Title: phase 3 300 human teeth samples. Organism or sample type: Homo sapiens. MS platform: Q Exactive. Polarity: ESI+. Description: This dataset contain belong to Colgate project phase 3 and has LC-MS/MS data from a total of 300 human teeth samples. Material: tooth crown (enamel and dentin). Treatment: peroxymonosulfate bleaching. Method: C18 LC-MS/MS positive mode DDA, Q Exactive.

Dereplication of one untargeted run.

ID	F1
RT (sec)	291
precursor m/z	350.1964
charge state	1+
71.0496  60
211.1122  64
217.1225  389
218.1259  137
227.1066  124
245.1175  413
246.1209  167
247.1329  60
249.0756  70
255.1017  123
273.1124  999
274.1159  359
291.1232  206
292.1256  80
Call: Ion formula C19H28NO5+; adduct and structure open.
Fragment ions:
  71.0496: C4H7O+
  217.1225: C14H17O2+
  245.1175: C15H17O3+
  247.1329: C15H19O3+
  249.0756: C13H13O5+
  255.1017: C16H15O3+
  273.1124: C16H17O4+
  291.1232: C16H19O5+

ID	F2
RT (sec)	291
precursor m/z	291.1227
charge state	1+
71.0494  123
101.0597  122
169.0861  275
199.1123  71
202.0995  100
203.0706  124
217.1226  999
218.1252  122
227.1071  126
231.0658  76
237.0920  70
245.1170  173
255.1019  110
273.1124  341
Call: Ion formula C16H19O5+; adduct and structure open.
Fragment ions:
  71.0494: C4H7O+
  101.0597: C5H9O2+
  169.0861: C9H13O3+
  199.1123: C14H15O+
  203.0706: C12H11O3+
  217.1226: C14H17O2+
  227.1071: C15H15O2+
  231.0658: C13H11O4+
  237.0920: C16H13O2+
  245.1170: C15H17O3+
  255.1019: C16H15O3+
  273.1124: C16H17O4+

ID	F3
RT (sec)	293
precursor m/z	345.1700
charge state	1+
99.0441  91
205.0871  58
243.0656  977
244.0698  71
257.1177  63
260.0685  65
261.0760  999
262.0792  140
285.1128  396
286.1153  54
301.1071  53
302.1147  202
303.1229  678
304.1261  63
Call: Ion formula C20H25O5+; adduct and structure open.
Fragment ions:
  99.0441: C5H7O2+
  205.0871: C12H13O3+
  243.0656: C14H11O4+
  257.1177: C16H17O3+
  261.0760: C14H13O5+
  285.1128: C17H17O4+
  301.1071: C17H17O5+
  302.1147: C17H18O5+•
  303.1229: C17H19O5+

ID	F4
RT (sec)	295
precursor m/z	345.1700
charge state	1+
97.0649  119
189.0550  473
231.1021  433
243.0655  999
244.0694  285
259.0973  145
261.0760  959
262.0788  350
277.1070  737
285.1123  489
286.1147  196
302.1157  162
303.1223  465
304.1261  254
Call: Ion C20H25O5+, likely [M+H]+ of C20H24O5; structure open.
Fragment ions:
  97.0649: C6H9O+
  189.0550: C11H9O3+
  231.1021: C14H15O3+
  243.0655: C14H11O4+
  259.0973: C15H15O4+
  261.0760: C14H13O5+
  277.1070: C15H17O5+
  285.1123: C17H17O4+
  302.1157: C17H18O5+•
  303.1223: C17H19O5+

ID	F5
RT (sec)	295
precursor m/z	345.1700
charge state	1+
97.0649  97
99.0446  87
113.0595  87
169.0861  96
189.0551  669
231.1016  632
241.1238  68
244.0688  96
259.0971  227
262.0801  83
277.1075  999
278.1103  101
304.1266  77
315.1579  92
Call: Ion C20H25O5+, likely [M+H]+ of C20H24O5; structure open. Likely class: Coumarins and derivatives.
Fragment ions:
  97.0649: C6H9O+
  99.0446: C5H7O2+
  113.0595: C6H9O2+
  169.0861: C9H13O3+
  189.0551: C11H9O3+
  231.1016: C14H15O3+
  241.1238: C16H17O2+
  259.0971: C15H15O4+
  277.1075: C15H17O5+

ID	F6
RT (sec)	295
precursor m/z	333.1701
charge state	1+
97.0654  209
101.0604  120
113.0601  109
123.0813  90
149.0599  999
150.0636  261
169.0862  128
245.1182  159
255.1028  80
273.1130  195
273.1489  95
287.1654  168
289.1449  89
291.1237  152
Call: Ion formula C19H25O5+; adduct and structure open.
Fragment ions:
  97.0654: C6H9O+
  101.0604: C5H9O2+
  113.0601: C6H9O2+
  149.0599: C9H9O2+
  169.0862: C9H13O3+
  245.1182: C15H17O3+
  255.1028: C16H15O3+
  273.1130: C16H17O4+
  273.1489: C17H21O3+
  287.1654: C18H23O3+
  289.1449: C17H21O4+
  291.1237: C16H19O5+

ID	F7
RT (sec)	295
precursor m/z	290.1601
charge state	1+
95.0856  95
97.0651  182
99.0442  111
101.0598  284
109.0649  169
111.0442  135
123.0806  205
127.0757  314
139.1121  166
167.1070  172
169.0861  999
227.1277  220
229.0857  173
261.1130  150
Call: Ion formula C13H24NO6+; adduct and structure open.
Fragment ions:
  95.0856: C7H11+
  97.0651: C6H9O+
  99.0442: C5H7O2+
  101.0598: C5H9O2+
  109.0649: C7H9O+
  111.0442: C6H7O2+
  127.0757: C7H11O2+
  139.1121: C9H15O+
  167.1070: C10H15O2+
  169.0861: C9H13O3+
  227.1277: C12H19O4+

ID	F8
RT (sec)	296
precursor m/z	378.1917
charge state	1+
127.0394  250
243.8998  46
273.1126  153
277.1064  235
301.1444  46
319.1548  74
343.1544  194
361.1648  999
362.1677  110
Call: Ion C20H28NO6+, likely [M+NH4]+ of C20H24O6; structure open.
Fragment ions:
  127.0394: C6H7O3+
  273.1126: C16H17O4+
  301.1444: C18H21O4+
  319.1548: C18H23O5+
  343.1544: C20H23O5+
  361.1648: C20H25O6+

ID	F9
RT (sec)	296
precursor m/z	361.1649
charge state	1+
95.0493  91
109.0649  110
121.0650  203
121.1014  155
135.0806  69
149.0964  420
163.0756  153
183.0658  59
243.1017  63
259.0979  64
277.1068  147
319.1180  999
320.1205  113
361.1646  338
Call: Ion formula C20H25O6+; adduct and structure open.
Fragment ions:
  95.0493: C6H7O+
  109.0649: C7H9O+
  121.0650: C8H9O+
  121.1014: C9H13+
  135.0806: C9H11O+
  149.0964: C10H13O+
  163.0756: C10H11O2+
  183.0658: C9H11O4+
  243.1017: C15H15O3+
  259.0979: C15H15O4+
  277.1068: C15H17O5+
  319.1180: C17H19O6+
  361.1646: C20H25O6+ precursor

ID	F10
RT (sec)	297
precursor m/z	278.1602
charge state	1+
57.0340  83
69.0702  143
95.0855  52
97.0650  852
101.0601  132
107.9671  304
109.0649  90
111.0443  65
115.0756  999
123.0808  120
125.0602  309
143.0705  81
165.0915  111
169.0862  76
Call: Ion C12H24NO6+, likely [M+NH4]+ of C12H20O6; structure open.
Fragment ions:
  57.0340: C3H5O+
  69.0702: C5H9+
  95.0855: C7H11+
  97.0650: C6H9O+
  101.0601: C5H9O2+
  109.0649: C7H9O+
  111.0443: C6H7O2+
  115.0756: C6H11O2+
  125.0602: C7H9O2+
  143.0705: C7H11O3+
  165.0915: C10H13O2+
  169.0862: C9H13O3+

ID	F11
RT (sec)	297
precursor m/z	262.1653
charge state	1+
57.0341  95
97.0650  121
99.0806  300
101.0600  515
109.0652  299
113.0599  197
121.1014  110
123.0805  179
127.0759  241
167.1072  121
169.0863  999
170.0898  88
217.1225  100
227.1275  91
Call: Ion C12H24NO5+, likely [M+NH4]+ of C12H20O5; structure open.
Fragment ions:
  57.0341: C3H5O+
  97.0650: C6H9O+
  99.0806: C6H11O+
  101.0600: C5H9O2+
  109.0652: C7H9O+
  113.0599: C6H9O2+
  121.1014: C9H13+
  127.0759: C7H11O2+
  167.1072: C10H15O2+
  169.0863: C9H13O3+
  227.1275: C12H19O4+

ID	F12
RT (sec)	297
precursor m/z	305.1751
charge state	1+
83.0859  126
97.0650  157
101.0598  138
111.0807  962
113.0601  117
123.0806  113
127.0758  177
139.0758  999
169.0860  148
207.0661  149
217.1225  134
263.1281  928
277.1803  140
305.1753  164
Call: Ion formula probably C18H25O4+.
Fragment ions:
  83.0859: C6H11+
  97.0650: C6H9O+
  101.0598: C5H9O2+
  111.0807: C7H11O+
  113.0601: C6H9O2+
  127.0758: C7H11O2+
  139.0758: C8H11O2+
  169.0860: C9H13O3+
  207.0661: C11H11O4+
  217.1225: C14H17O2+
  263.1281: C15H19O4+
  277.1803: C17H25O3+
  305.1753: C18H25O4+ precursor

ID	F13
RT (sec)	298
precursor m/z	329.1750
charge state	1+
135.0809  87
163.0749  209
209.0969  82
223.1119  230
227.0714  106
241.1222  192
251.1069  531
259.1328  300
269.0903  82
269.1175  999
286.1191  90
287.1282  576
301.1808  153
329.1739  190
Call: Ion formula C20H25O4+; adduct and structure open.
Fragment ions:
  135.0809: C9H11O+
  163.0749: C10H11O2+
  209.0969: C15H13O+
  223.1119: C16H15O+
  227.0714: C14H11O3+
  241.1222: C16H17O2+
  251.1069: C17H15O2+
  259.1328: C16H19O3+
  269.1175: C17H17O3+
  287.1282: C17H19O4+
  301.1808: C19H25O3+
  329.1739: C20H25O4+ precursor

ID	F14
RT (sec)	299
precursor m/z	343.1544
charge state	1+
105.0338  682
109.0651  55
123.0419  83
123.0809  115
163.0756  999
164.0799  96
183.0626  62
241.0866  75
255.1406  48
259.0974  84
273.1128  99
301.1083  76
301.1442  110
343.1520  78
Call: Ion formula C20H23O5+; adduct and structure open.
Fragment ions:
  105.0338: C7H5O+
  109.0651: C7H9O+
  163.0756: C10H11O2+
  241.0866: C15H13O3+
  259.0974: C15H15O4+
  273.1128: C16H17O4+
  301.1083: C17H17O5+
  301.1442: C18H21O4+
  343.1520: C20H23O5+ precursor

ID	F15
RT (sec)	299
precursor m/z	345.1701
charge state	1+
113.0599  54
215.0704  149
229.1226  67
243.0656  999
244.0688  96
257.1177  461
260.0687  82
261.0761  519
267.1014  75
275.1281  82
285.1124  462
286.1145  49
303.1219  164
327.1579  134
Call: Ion formula C20H25O5+; adduct and structure open.
Fragment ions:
  113.0599: C6H9O2+
  215.0704: C13H11O3+
  229.1226: C15H17O2+
  243.0656: C14H11O4+
  257.1177: C16H17O3+
  261.0761: C14H13O5+
  267.1014: C17H15O3+
  275.1281: C16H19O4+
  285.1124: C17H17O4+

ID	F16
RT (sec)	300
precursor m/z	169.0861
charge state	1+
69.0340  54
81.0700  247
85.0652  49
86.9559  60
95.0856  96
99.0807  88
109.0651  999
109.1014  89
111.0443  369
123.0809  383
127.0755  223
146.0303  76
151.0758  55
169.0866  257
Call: Ion formula C9H13O3+; adduct and structure open.
Fragment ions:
  69.0340: C4H5O+
  81.0700: C6H9+
  85.0652: C5H9O+
  95.0856: C7H11+
  99.0807: C6H11O+
  109.0651: C7H9O+
  111.0443: C6H7O2+
  127.0755: C7H11O2+
  151.0758: C9H11O2+
  169.0866: C9H13O3+ precursor

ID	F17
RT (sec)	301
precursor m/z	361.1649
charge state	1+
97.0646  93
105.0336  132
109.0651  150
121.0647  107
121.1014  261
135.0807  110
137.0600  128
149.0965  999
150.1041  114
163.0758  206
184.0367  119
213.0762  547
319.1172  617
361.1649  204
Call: Ion formula C20H25O6+; adduct and structure open.
Fragment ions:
  97.0646: C6H9O+
  105.0336: C7H5O+
  109.0651: C7H9O+
  121.0647: C8H9O+
  121.1014: C9H13+
  135.0807: C9H11O+
  137.0600: C8H9O2+
  149.0965: C10H13O+
  150.1041: C10H14O+•
  163.0758: C10H11O2+
  184.0367: C8H8O5+•
  213.0762: C10H13O5+
  319.1172: C17H19O6+
  361.1649: C20H25O6+ precursor

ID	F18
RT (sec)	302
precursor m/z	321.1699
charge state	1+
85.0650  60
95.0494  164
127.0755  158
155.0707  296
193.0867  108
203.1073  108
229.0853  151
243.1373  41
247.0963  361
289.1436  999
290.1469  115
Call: Ion C18H25O5+, likely [M+H]+ of C18H24O5; structure open.
Fragment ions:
  85.0650: C5H9O+
  95.0494: C6H7O+
  127.0755: C7H11O2+
  155.0707: C8H11O3+
  193.0867: C11H13O3+
  203.1073: C13H15O2+
  247.0963: C14H15O4+
  289.1436: C17H21O4+

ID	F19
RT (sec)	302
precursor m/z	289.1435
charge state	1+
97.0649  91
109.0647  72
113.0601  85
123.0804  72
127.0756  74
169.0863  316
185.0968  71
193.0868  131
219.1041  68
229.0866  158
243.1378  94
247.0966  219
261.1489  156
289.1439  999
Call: Ion formula C17H21O4+; adduct and structure open.
Fragment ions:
  97.0649: C6H9O+
  109.0647: C7H9O+
  113.0601: C6H9O2+
  127.0756: C7H11O2+
  169.0863: C9H13O3+
  185.0968: C13H13O+
  193.0868: C11H13O3+
  229.0866: C14H13O3+
  243.1378: C16H19O2+
  247.0966: C14H15O4+
  261.1489: C16H21O3+
  289.1439: C17H21O4+ precursor

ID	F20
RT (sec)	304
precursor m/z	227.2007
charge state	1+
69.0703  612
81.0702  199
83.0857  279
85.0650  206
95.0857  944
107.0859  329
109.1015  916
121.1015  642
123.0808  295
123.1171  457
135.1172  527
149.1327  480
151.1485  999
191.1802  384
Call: Ion formula C14H27O2+; adduct and structure open.
Fragment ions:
  69.0703: C5H9+
  81.0702: C6H9+
  83.0857: C6H11+
  85.0650: C5H9O+
  95.0857: C7H11+
  107.0859: C8H11+
  109.1015: C8H13+
  121.1015: C9H13+
  123.1171: C9H15+
  149.1327: C11H17+
  151.1485: C11H19+
  191.1802: C14H23+

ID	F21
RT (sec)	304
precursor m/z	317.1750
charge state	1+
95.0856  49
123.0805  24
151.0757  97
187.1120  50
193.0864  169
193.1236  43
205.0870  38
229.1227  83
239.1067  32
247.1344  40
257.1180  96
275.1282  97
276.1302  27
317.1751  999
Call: Ion C19H25O4+, likely [M+H]+ of C19H24O4; structure open.
Fragment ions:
  95.0856: C7H11+
  151.0757: C9H11O2+
  187.1120: C13H15O+
  193.0864: C11H13O3+
  193.1236: C12H17O2+
  205.0870: C12H13O3+
  229.1227: C15H17O2+
  239.1067: C16H15O2+
  247.1344: C15H19O3+
  257.1180: C16H17O3+
  275.1282: C16H19O4+
  317.1751: C19H25O4+ precursor

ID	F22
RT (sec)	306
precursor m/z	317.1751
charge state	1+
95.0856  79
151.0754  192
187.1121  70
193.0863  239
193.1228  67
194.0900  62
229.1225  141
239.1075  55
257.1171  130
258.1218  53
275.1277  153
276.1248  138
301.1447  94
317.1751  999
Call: Ion C19H25O4+, likely [M+H]+ of C19H24O4; structure open.
Fragment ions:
  95.0856: C7H11+
  151.0754: C9H11O2+
  187.1121: C13H15O+
  193.0863: C11H13O3+
  193.1228: C12H17O2+
  229.1225: C15H17O2+
  239.1075: C16H15O2+
  257.1171: C16H17O3+
  275.1277: C16H19O4+
  301.1447: C18H21O4+
  317.1751: C19H25O4+ precursor

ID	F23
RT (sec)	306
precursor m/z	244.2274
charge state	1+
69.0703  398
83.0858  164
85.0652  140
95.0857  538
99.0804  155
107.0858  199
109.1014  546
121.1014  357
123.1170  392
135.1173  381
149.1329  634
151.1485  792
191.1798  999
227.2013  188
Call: Ion formula C14H30NO2+; adduct and structure open.
Fragment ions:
  69.0703: C5H9+
  83.0858: C6H11+
  85.0652: C5H9O+
  95.0857: C7H11+
  99.0804: C6H11O+
  107.0858: C8H11+
  109.1014: C8H13+
  121.1014: C9H13+
  123.1170: C9H15+
  149.1329: C11H17+
  151.1485: C11H19+
  191.1798: C14H23+
  227.2013: C14H27O2+

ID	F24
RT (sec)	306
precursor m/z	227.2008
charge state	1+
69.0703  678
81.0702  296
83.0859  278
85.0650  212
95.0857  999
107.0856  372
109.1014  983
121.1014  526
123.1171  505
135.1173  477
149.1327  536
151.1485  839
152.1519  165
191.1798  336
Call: Ion C14H27O2+, likely [M+H]+ of C14H26O2; structure open.
Fragment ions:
  69.0703: C5H9+
  81.0702: C6H9+
  83.0859: C6H11+
  85.0650: C5H9O+
  95.0857: C7H11+
  107.0856: C8H11+
  109.1014: C8H13+
  121.1014: C9H13+
  123.1171: C9H15+
  149.1327: C11H17+
  151.1485: C11H19+
  191.1798: C14H23+

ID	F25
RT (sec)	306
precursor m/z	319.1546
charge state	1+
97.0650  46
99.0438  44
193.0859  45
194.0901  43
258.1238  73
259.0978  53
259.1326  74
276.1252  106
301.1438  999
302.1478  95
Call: Ion formula probably C18H23O5+.
Fragment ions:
  97.0650: C6H9O+
  99.0438: C5H7O2+
  193.0859: C11H13O3+
  259.0978: C15H15O4+
  259.1326: C16H19O3+
  301.1438: C18H21O4+

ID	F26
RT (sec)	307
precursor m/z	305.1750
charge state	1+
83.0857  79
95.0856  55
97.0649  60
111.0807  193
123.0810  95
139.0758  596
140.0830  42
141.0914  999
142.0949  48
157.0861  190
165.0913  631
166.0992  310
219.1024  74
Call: Ion formula probably C18H25O4+.
Fragment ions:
  83.0857: C6H11+
  95.0856: C7H11+
  97.0649: C6H9O+
  111.0807: C7H11O+
  139.0758: C8H11O2+
  141.0914: C8H13O2+
  157.0861: C8H13O3+
  165.0913: C10H13O2+
  166.0992: C10H14O2+•
  219.1024: C13H15O3+

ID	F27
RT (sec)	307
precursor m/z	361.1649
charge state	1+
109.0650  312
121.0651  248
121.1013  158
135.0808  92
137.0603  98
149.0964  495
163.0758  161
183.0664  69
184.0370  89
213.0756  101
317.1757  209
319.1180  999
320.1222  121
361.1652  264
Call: Ion C20H25O6+, likely [M+H]+ of C20H24O6; structure open.
Fragment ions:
  109.0650: C7H9O+
  121.0651: C8H9O+
  121.1013: C9H13+
  135.0808: C9H11O+
  137.0603: C8H9O2+
  149.0964: C10H13O+
  163.0758: C10H11O2+
  183.0664: C9H11O4+
  213.0756: C10H13O5+
  317.1757: C19H25O4+
  319.1180: C17H19O6+
  361.1652: C20H25O6+ precursor

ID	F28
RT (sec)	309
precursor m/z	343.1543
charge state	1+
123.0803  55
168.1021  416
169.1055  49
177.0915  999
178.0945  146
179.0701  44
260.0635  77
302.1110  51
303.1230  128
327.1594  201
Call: Ion formula C20H23O5+; adduct and structure open.
Fragment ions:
  177.0915: C11H13O2+
  179.0701: C10H11O3+
  303.1230: C17H19O5+

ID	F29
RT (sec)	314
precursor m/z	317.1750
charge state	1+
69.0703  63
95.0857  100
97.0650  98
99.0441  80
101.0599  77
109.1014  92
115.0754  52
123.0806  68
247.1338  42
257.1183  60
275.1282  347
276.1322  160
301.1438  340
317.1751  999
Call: Ion C19H25O4+, likely [M+H]+ of C19H24O4; structure open.
Fragment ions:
  69.0703: C5H9+
  95.0857: C7H11+
  97.0650: C6H9O+
  99.0441: C5H7O2+
  101.0599: C5H9O2+
  109.1014: C8H13+
  115.0754: C6H11O2+
  247.1338: C15H19O3+
  257.1183: C16H17O3+
  275.1282: C16H19O4+
  301.1438: C18H21O4+
  317.1751: C19H25O4+ precursor

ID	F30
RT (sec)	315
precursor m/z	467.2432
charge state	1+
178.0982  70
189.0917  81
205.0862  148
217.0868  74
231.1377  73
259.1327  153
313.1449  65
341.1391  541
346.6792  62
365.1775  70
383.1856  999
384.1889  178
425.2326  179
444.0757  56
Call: Ion formula C28H35O6+; adduct and structure open.
Fragment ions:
  189.0917: C12H13O2+
  205.0862: C12H13O3+
  217.0868: C13H13O3+
  231.1377: C15H19O2+
  259.1327: C16H19O3+
  313.1449: C19H21O4+
  341.1391: C20H21O5+
  383.1856: C23H27O5+
  425.2326: C26H33O5+

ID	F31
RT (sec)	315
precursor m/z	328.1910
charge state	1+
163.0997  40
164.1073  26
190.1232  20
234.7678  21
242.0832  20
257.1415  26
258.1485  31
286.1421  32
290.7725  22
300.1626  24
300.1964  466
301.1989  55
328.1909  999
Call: Ion formula C20H26NO3+; adduct and structure open.
Fragment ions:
  164.1073: C10H14NO+
  190.1232: C12H16NO+
  258.1485: C16H20NO2+
  300.1964: C19H26NO2+
  328.1909: C20H26NO3+ precursor

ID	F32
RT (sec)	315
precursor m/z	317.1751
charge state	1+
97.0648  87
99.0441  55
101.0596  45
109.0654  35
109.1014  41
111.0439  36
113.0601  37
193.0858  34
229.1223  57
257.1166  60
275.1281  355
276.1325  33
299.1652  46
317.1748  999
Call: Ion formula C19H25O4+; adduct and structure open.
Fragment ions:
  97.0648: C6H9O+
  99.0441: C5H7O2+
  101.0596: C5H9O2+
  109.0654: C7H9O+
  109.1014: C8H13+
  111.0439: C6H7O2+
  113.0601: C6H9O2+
  193.0858: C11H13O3+
  229.1223: C15H17O2+
  275.1281: C16H19O4+
  299.1652: C19H23O3+
  317.1748: C19H25O4+ precursor

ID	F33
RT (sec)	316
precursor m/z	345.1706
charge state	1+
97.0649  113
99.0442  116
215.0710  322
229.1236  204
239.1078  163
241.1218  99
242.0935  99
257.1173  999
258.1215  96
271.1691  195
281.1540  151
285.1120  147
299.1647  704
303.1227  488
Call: Ion formula C20H25O5+; adduct and structure open.
Fragment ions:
  97.0649: C6H9O+
  99.0442: C5H7O2+
  215.0710: C13H11O3+
  229.1236: C15H17O2+
  239.1078: C16H15O2+
  257.1173: C16H17O3+
  271.1691: C18H23O2+
  281.1540: C19H21O2+
  285.1120: C17H17O4+
  299.1647: C19H23O3+
  303.1227: C17H19O5+
